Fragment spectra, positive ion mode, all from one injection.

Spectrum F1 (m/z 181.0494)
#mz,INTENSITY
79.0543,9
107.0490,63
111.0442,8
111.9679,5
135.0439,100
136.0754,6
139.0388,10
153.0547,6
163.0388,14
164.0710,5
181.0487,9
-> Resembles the [M+H-H2O]+ spectrum of Vanylglycol (COc1cc(C(O)CO)ccc1O, m/z 167.0703); the precursor differs by +O -H2. That gives C9H9O4+. Most simply CH2 oxidized to a carbonyl, position undetermined. The scaffold is a hypothesis. Observed at 86 s.
Peak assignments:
79.0543 = C6H7+
107.0490 = C7H7O+
111.0442 = C6H7O2+
135.0439 = C8H7O2+
139.0388 = C7H7O3+
153.0547 = C8H9O3+
163.0388 = C9H7O3+
181.0487 = C9H9O4+ (precursor)

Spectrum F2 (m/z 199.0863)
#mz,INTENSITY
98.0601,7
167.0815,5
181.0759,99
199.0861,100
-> Ion formula C12H11N2O+; adduct and structure open. Possibly formed in the source. Observed at 112 s.
Peak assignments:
181.0759 = C12H9N2+
199.0861 = C12H11N2O+ (precursor)

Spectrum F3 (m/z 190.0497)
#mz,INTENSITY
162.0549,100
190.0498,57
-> Ion C10H8NO3+, likely [M+H]+ of C10H7NO3; structure open. Observed at 149 s.
Peak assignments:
162.0549 = C9H8NO2+
190.0498 = C10H8NO3+ (precursor)
Structure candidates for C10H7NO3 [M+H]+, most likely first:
Kynurenic acid, O=C(O)c1cc(=O)c2ccccc2[nH]1, p=30%
8-hydroxy-2-quinolinecarboxylic acid, O=C(O)c1ccc2cccc(O)c2n1, p=6%
something else, p=64%

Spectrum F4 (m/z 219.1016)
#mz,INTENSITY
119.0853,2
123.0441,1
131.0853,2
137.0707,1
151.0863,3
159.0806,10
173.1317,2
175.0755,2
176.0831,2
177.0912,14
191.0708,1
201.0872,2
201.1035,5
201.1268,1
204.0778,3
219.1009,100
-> Ion formula C13H15O3+; adduct and structure open. Observed at 165 s.
Peak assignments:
119.0853 = C9H11+
123.0441 = C7H7O2+
131.0853 = C10H11+
159.0806 = C11H11O+
175.0755 = C11H11O2+
176.0831 = C11H12O2+•
177.0912 = C11H13O2+
191.0708 = C11H11O3+
204.0778 = C12H12O3+•
219.1009 = C13H15O3+ (precursor)

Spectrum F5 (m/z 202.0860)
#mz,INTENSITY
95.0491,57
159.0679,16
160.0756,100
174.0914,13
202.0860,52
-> Ion formula C12H12NO2+; adduct and structure open. Observed at 169 s.
Peak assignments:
95.0491 = C6H7O+
159.0679 = C10H9NO+•
160.0756 = C10H10NO+
174.0914 = C11H12NO+
202.0860 = C12H12NO2+ (precursor)

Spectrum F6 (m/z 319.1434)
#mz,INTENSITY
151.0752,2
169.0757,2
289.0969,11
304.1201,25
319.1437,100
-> Ion formula C20H19N2O2+; adduct and structure open. Observed at 171 s.
Peak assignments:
151.0752 = C9H11O2+
169.0757 = C11H9N2+
289.0969 = C18H13N2O2+
304.1201 = C19H16N2O2+•
319.1437 = C20H19N2O2+ (precursor)

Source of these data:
Sample origin: Homo sapiens
Mass spectrometer: Q Exactive
This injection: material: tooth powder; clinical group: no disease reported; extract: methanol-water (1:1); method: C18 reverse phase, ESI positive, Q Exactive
Title: phase2 1000 teeth
Accession: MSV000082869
